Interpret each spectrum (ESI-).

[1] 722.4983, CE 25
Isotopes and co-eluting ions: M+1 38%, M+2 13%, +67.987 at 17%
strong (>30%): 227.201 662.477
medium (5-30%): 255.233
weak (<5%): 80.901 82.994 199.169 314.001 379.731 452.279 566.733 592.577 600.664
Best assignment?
PC 14:0_14:0, C36H72NO8P, [M+HCOO]-; phosphatidylcholine by its class-specific fragments. Eluted at 426 s.
Peak assignments: 662.477 = C35H69NO8P- (loss of C2H4O2); 255.233 = C16H31O2-; 227.201 = C14H27O2-

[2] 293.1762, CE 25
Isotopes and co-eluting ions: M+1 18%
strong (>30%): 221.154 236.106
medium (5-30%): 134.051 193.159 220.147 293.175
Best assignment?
Likely formula C17H26O4 ([M-H]-, ion C17H25O4-). Estimated probability 0.99. Eluted at 369 s.
Peak assignments: 293.175 = precursor; 236.106 = C13H16O4-•; 221.154 = C14H21O2- (loss of C3H4O2); 220.147 = C14H20O2-•; 193.159 = C13H21O-
Chance of each structure for C17H26O4 [M-H]-: CC(C)(C)C1=CC(O)(CCC(=O)O)C=C(C(C)(C)C)C1=O, p=0.05; CCOC(=O)C1=CC(O)(C(C)(C)C)C(=O)C(C(C)(C)C)=C1, p=0.04; CCOC(=O)c1cc(O)c(C(C)(C)C)c(C(C)(C)C)c1O (in silico), p=0.04; not listed, p=0.87

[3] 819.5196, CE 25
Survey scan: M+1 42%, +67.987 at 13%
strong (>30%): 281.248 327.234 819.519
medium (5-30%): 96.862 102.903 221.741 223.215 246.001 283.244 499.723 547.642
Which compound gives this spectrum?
Likely formula C46H77O10P ([M-H]-, ion C46H76O10P-). Class: Glycerophospholipids. Estimated probability 0.96. Eluted at 388 s.
Peak assignments: 819.519 = precursor; 327.234 = C22H31O2-; 283.244 = C21H31-; 281.248 = C18H33O2-

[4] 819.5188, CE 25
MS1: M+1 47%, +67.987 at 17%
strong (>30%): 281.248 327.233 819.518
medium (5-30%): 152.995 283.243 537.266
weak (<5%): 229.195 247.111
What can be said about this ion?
phosphatidylglycerol (or its isomer BMP); PG 18:1_22:6; C46H77O10P; [M-H]-. Eluted at 408 s.
Peak assignments: 819.518 = precursor; 327.233 = C22H31O2-; 283.243 = C21H31-; 281.248 = C18H33O2-; 229.195 = C17H25-; 152.995 = C3H6O5P-

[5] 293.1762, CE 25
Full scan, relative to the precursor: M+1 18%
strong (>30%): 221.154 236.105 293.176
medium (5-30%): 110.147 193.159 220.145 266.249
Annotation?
Likely formula C17H26O4 ([M-H]-, ion C17H25O4-). Estimated probability 0.98. Eluted at 417 s.
Peak assignments: 293.176 = precursor; 236.105 = C13H16O4-•; 221.154 = C14H21O2- (loss of C3H4O2); 193.159 = C13H21O-
Chance of each structure for C17H26O4 [M-H]-: CC(C)(C)C1=CC(O)(CCC(=O)O)C=C(C(C)(C)C)C1=O, p=0.36; CCOC(=O)C1=CC(O)(C(C)(C)C)C(=O)C(C(C)(C)C)=C1, p=0.04; (3,5-ditert-butyl-4-hydroxyphenyl) 3-hydroxypropanoate, CC(C)(C)c1cc(OC(=O)CCO)cc(C(C)(C)C)c1O, p=0.04; not listed, p=0.56

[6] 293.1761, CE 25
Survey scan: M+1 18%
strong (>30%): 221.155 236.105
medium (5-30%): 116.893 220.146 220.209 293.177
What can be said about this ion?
Likely formula C17H26O4 ([M-H]-, ion C17H25O4-). Estimated probability 0.98. Eluted at 361 s.
Peak assignments: 293.177 = precursor; 236.105 = C13H16O4-•; 221.155 = C14H21O2- (loss of C3H4O2)
Chance of each structure for C17H26O4 [M-H]-: CC(C)(C)C1=CC(O)(CCC(=O)O)C=C(C(C)(C)C)C1=O, p=0.37; CCOC(=O)C1=CC(O)(C(C)(C)C)C(=O)C(C(C)(C)C)=C1, p=0.04; (3,5-ditert-butyl-4-hydroxyphenyl) 3-hydroxypropanoate, CC(C)(C)c1cc(OC(=O)CCO)cc(C(C)(C)C)c1O, p=0.04; not listed, p=0.55

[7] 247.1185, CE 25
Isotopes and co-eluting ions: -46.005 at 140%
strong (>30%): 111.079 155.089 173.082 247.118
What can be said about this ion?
The ion is C11H19O6-. Estimated probability 0.92. Eluted at 414 s.
Peak assignments: 247.118 = precursor; 173.082 = C8H13O4- (loss of C3H6O2)

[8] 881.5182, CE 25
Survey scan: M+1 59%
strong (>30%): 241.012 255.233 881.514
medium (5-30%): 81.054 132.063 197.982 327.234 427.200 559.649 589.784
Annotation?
[M-H]- of PI 16:0_22:6, C47H79O13P (rule-based lipid annotation). Chain lengths come from the fragments; sn-positions and double-bond positions are open. Eluted at 408 s.
Peak assignments: 881.514 = precursor; 327.234 = C22H31O2-; 255.233 = C16H31O2-; 241.012 = C6H10O8P-

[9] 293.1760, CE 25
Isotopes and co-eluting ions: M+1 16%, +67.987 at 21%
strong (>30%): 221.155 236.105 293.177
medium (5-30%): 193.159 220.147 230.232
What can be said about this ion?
Likely formula C17H26O4 ([M-H]-, ion C17H25O4-). Estimated probability 0.99. Eluted at 401 s.
Peak assignments: 293.177 = precursor; 236.105 = C13H16O4-•; 221.155 = C14H21O2- (loss of C3H4O2); 220.147 = C14H20O2-•; 193.159 = C13H21O-
Chance of each structure for C17H26O4 [M-H]-: CC(C)(C)C1=CC(O)(CCC(=O)O)C=C(C(C)(C)C)C1=O, p=0.05; CCOC(=O)C1=CC(O)(C(C)(C)C)C(=O)C(C(C)(C)C)=C1, p=0.04; CCOC(=O)c1cc(O)c(C(C)(C)C)c(C(C)(C)C)c1O (in silico), p=0.04; not listed, p=0.87

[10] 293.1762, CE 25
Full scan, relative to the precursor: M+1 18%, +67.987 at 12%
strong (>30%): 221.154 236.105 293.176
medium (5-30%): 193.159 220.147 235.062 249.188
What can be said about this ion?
Likely formula C17H26O4 ([M-H]-, ion C17H25O4-). Estimated probability 0.97. Eluted at 392 s.
Peak assignments: 293.176 = precursor; 236.105 = C13H16O4-•; 221.154 = C14H21O2- (loss of C3H4O2); 220.147 = C14H20O2-•; 193.159 = C13H21O-
Chance of each structure for C17H26O4 [M-H]-: CC(C)(C)C1=CC(O)(CCC(=O)O)C=C(C(C)(C)C)C1=O, p=0.36; CCOC(=O)C1=CC(O)(C(C)(C)C)C(=O)C(C(C)(C)C)=C1, p=0.04; (3,5-ditert-butyl-4-hydroxyphenyl) 3-hydroxypropanoate, CC(C)(C)c1cc(OC(=O)CCO)cc(C(C)(C)C)c1O, p=0.04; not listed, p=0.56

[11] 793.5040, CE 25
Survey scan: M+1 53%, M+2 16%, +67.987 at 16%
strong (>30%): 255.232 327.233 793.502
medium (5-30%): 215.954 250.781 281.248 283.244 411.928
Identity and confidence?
Ion formula probably C44H74O10P-. Eluted at 382 s.
Peak assignments: 793.502 = precursor; 327.233 = C22H31O2-; 281.248 = C18H33O2-; 255.232 = C16H31O2-

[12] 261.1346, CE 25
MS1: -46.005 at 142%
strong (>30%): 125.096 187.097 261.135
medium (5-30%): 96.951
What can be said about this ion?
The ion is C12H21O6-. Estimated probability 0.93. Eluted at 374 s.
Peak assignments: 261.135 = precursor; 187.097 = C9H15O4- (loss of C3H6O2)

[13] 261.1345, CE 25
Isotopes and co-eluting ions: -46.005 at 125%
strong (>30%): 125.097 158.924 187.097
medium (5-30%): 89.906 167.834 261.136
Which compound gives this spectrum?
The ion is C12H21O6-. Estimated probability 0.94. Eluted at 382 s.
Peak assignments: 261.136 = precursor; 187.097 = C9H15O4- (loss of C3H6O2); 125.097 = C8H13O-

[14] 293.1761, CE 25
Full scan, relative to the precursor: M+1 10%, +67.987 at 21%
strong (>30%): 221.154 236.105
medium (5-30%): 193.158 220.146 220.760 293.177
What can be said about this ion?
Likely formula C17H26O4 ([M-H]-, ion C17H25O4-). Estimated probability 0.99. Eluted at 425 s.
Peak assignments: 293.177 = precursor; 236.105 = C13H16O4-•; 221.154 = C14H21O2- (loss of C3H4O2); 220.146 = C14H20O2-•
Chance of each structure for C17H26O4 [M-H]-: CC(C)(C)C1=CC(O)(CCC(=O)O)C=C(C(C)(C)C)C1=O, p=0.05; CCOC(=O)C1=CC(O)(C(C)(C)C)C(=O)C(C(C)(C)C)=C1, p=0.04; CCOC(=O)c1cc(O)c(C(C)(C)C)c(C(C)(C)C)c1O (in silico), p=0.04; not listed, p=0.87

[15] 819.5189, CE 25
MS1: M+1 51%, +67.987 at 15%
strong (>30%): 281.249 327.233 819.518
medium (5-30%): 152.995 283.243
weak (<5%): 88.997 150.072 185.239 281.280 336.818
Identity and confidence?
[M-H]- of PG 18:1_22:6, C46H77O10P (rule-based lipid annotation). Eluted at 402 s.
Peak assignments: 819.518 = precursor; 327.233 = C22H31O2-; 283.243 = C21H31-; 281.249 = C18H33O2-; 152.995 = C3H6O5P-

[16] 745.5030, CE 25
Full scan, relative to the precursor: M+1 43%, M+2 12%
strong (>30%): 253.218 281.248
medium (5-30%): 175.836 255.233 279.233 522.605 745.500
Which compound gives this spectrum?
Likely formula C40H75O10P ([M-H]-, ion C40H74O10P-). Estimated probability 0.96. Eluted at 410 s.
Peak assignments: 745.500 = precursor; 281.248 = C18H33O2-; 279.233 = C18H31O2-; 255.233 = C16H31O2-; 253.218 = C16H29O2-

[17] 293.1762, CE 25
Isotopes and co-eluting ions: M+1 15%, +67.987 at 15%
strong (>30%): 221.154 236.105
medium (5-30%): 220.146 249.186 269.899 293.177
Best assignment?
The ion is C17H25O4-. Estimated probability 1.00. Eluted at 376 s.
Peak assignments: 293.177 = precursor; 249.186 = C16H25O2- (loss of CO2); 236.105 = C13H16O4-•; 221.154 = C14H21O2- (loss of C3H4O2); 220.146 = C14H20O2-•

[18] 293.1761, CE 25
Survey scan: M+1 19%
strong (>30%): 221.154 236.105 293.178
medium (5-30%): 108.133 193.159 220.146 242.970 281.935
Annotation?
Likely formula C17H26O4 ([M-H]-, ion C17H25O4-). Estimated probability 0.97. Eluted at 409 s.
Peak assignments: 293.178 = precursor; 236.105 = C13H16O4-•; 221.154 = C14H21O2- (loss of C3H4O2); 220.146 = C14H20O2-•; 193.159 = C13H21O-
Chance of each structure for C17H26O4 [M-H]-: CC(C)(C)C1=CC(O)(CCC(=O)O)C=C(C(C)(C)C)C1=O, p=0.36; CCOC(=O)C1=CC(O)(C(C)(C)C)C(=O)C(C(C)(C)C)=C1, p=0.04; (3,5-ditert-butyl-4-hydroxyphenyl) 3-hydroxypropanoate, CC(C)(C)c1cc(OC(=O)CCO)cc(C(C)(C)C)c1O, p=0.04; not listed, p=0.56

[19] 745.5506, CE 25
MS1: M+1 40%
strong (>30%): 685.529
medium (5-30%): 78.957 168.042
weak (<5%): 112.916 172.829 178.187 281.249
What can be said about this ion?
Fragments are those of a sphingomyelin. Mass fits SM 34:2;O2, C39H77N2O6P, as [M+HCOO]-. Eluted at 429 s.
Peak assignments: 685.529 = C38H74N2O6P- (loss of C2H4O2); 168.042 = C8H8O4-•

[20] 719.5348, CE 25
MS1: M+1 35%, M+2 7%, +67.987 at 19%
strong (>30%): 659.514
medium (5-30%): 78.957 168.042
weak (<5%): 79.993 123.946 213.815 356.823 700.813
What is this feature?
Fragments are those of a sphingomyelin. Mass fits SM 32:1;O2, C37H75N2O6P, as [M+HCOO]-. Eluted at 416 s.
Peak assignments: 659.514 = C36H72N2O6P- (loss of C2H4O2); 168.042 = C4H11NO4P-

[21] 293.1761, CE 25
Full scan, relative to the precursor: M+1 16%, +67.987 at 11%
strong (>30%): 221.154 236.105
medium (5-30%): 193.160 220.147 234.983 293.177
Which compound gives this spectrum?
The ion is C17H25O4-. Estimated probability 1.00. Eluted at 433 s.
Peak assignments: 293.177 = precursor; 236.105 = C13H16O4-•; 221.154 = C14H21O2- (loss of C3H4O2); 220.147 = C14H20O2-•; 193.160 = C13H21O-

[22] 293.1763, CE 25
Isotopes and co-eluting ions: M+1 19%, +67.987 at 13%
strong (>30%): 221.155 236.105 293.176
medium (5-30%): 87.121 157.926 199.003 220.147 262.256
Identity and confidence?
Likely formula C17H26O4 ([M-H]-, ion C17H25O4-). Estimated probability 0.97. Eluted at 384 s.
Peak assignments: 293.176 = precursor; 236.105 = C13H16O4-•; 221.155 = C14H21O2- (loss of C3H4O2); 220.147 = C14H20O2-•
Chance of each structure for C17H26O4 [M-H]-: CC(C)(C)C1=CC(O)(CCC(=O)O)C=C(C(C)(C)C)C1=O, p=0.36; CCOC(=O)C1=CC(O)(C(C)(C)C)C(=O)C(C(C)(C)C)=C1, p=0.04; (3,5-ditert-butyl-4-hydroxyphenyl) 3-hydroxypropanoate, CC(C)(C)c1cc(OC(=O)CCO)cc(C(C)(C)C)c1O, p=0.04; not listed, p=0.56

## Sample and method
Organism: Homo sapiens
Acquired on: Thermo Q Exactive Orbitrap
This injection: blank or medium control
Strain: RCC4
Material: renal cancer cells
Method: negative ion mode
Medium: DMEM with 10% fetal bovine serum
Extract: methanol-chloroform lipid extraction
Genotype: control shRNA (shNC)
Project: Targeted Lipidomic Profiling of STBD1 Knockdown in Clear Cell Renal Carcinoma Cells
